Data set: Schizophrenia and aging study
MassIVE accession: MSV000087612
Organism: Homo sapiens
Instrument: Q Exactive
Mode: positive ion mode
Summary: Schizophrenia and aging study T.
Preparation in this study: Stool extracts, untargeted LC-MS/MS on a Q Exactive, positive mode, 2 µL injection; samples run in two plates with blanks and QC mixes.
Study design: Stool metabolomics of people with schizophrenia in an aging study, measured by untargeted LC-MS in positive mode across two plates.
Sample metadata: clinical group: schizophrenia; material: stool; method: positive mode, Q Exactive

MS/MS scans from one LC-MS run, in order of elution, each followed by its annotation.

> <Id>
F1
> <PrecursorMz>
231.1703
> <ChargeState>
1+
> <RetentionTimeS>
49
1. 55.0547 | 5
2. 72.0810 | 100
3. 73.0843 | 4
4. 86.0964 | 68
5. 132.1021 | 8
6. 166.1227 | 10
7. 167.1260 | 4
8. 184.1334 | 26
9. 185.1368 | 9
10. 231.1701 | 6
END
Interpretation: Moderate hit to ValylIsoleucine, CCC(C)C(NC(=O)C(N)C(C)C)C(=O)O; C11H22N2O3 as [M+H]+. The formula is firmer than the structure. Belongs to Organic acids and derivatives > Carboxylic acids and derivatives.
Annotated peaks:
- 55.0547 C4H7+ (C7H16N2O3 lost)
- 72.0810 C4H10N+ (C7H13NO3 lost)
- 86.0964 C5H12N+ (C6H11NO3 lost)
- 132.1021 C6H14NO2+ (C5H9NO lost)
- 231.1701 C11H23N2O3+ precursor

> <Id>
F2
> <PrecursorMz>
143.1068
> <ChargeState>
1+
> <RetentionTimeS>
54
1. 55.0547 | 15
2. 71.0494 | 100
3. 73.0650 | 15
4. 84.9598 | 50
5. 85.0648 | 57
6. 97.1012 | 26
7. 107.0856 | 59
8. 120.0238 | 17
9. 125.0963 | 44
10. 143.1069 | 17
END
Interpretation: Ion C8H15O2+, likely [M+H]+ of C8H14O2; structure open. (p = 0.88).
Annotated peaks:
- 55.0547 C4H7+ (C4H8O2 lost)
- 71.0494 C4H7O+ (C4H8O lost)
- 73.0650 C4H9O+ (C4H6O lost)
- 85.0648 C5H9O+ (C3H6O lost)
- 97.1012 C7H13+ (CH2O2 lost)
- 107.0856 C8H11+ (2 H2O lost)
- 125.0963 C8H13O+ (H2O lost)
- 143.1069 C8H15O2+ precursor

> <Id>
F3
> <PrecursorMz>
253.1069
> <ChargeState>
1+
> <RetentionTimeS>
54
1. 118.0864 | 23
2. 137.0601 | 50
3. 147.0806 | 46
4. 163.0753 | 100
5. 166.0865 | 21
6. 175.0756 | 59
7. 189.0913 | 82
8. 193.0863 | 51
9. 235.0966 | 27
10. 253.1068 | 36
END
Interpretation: Formula only (level 4): ion C13H17O5+; adduct uncertain.
Annotated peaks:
- 137.0601 C8H9O2+ (C5H8O3 lost)
- 147.0806 C10H11O+ (C3H6O4 lost)
- 163.0753 C10H11O2+ (C3H6O3 lost)
- 175.0756 C11H11O2+ (C2H6O3 lost)
- 189.0913 C12H13O2+ (CH2O2 + H2O lost)
- 193.0863 C11H13O3+ (C2H4O2 lost)
- 235.0966 C13H15O4+ (H2O lost)
- 253.1068 C13H17O5+ precursor

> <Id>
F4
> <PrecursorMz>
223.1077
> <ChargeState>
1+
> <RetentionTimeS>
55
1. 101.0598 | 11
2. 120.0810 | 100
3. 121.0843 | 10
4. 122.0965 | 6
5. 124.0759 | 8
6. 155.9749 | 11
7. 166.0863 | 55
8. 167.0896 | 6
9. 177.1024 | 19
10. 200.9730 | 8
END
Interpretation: Formula C11H14N2O3, ion [M+H]+. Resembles Glycyl-L-phenylalanine (NCC(=O)NC(Cc1ccccc1)C(=O)O) but not peak for peak; possibly an isomer. Belongs to Organic acids and derivatives > Carboxylic acids and derivatives.
Annotated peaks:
- 101.0598 C5H9O2+ (C6H6N2O lost)
- 120.0810 C8H10N+ (C3H5NO3 lost)
- 122.0965 C8H12N+ (C3H3NO3 lost)
- 166.0863 C9H12NO2+ (C2H3NO lost)
- 177.1024 C10H13N2O+ (CH2O2 lost)

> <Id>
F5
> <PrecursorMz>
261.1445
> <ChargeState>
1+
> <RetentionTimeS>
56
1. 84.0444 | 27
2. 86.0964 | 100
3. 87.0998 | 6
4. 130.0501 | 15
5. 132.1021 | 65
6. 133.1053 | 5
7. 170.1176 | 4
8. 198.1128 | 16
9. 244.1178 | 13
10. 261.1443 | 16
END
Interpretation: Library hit: gamma-Glutamylleucine; C11H20N2O5; [M+H]+; CC(C)CC(N=C(O)CCC(N)C(=O)O)C(=O)O. Regioisomers cannot be ruled out by MS2. Belongs to Carboxylic acids and derivatives.
Annotated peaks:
- 84.0444 C4H6NO+ (C7H15NO4 lost)
- 86.0964 C5H12N+ (C6H9NO5 lost)
- 130.0501 C5H8NO3+ (C6H13NO2 lost)
- 132.1021 C6H14NO2+ (C5H7NO3 lost)
- 170.1176 C9H16NO2+ (C2H5NO3 lost)
- 198.1128 C10H16NO3+ (CH5NO2 lost)
- 244.1178 C11H18NO5+ (NH3 lost)
- 261.1443 C11H21N2O5+ precursor
